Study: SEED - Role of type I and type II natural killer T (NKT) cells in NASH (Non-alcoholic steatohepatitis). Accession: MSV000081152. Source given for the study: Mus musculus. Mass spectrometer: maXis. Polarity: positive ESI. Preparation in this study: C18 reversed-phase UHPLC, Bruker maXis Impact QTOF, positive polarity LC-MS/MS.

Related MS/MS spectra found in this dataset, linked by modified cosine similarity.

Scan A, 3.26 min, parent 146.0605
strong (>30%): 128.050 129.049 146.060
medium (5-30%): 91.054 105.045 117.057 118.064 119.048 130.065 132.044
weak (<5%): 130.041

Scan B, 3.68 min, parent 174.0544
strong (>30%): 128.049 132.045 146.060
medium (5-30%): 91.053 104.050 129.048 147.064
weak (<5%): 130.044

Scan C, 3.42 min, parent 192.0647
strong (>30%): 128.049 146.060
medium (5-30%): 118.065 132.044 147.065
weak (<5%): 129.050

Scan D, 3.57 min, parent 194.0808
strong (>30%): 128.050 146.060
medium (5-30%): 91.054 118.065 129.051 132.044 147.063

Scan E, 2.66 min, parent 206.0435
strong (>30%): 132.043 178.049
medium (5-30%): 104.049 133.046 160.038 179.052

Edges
E = B +O2 (31.989)
D = B +H4O (20.026)
B = A +CO (27.994)
D = C +H2 (2.016)

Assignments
E: xanthurenic acid, C10H7NO4, [M+H]+, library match (level 2). SMILES O=C(O)c1cc(=O)c2cccc(O)c2[nH]1
B: Ion formula C10H8NO2+; adduct and structure open.
D: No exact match. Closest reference: (2-oxo-2,3-dihydro-1H-indol-3-yl)acetic acid, O=C(O)CC1C(O)=Nc2ccccc21 ([M+H]+ 192.0655), shifted by +2.0157 (+H2). That gives C10H11NO3 ([M+H]+). Reads as two more hydrogens (a reduced form). The formula is firmer than the structure.
A: Ion formula C9H8NO+; adduct and structure open. Possibly formed in the source.
C: [M+H]+, C10H9NO3, O=C(O)CC1C(O)=Nc2ccccc21, (2-oxo-2,3-dihydro-1H-indol-3-yl)acetic acid [level 2] Ambiguous: 2-oxo-1,2,3,4-tetrahydroquinoline-4-carboxylic acid (O=C1CC(C(=O)O)c2ccccc2N1) fits too.
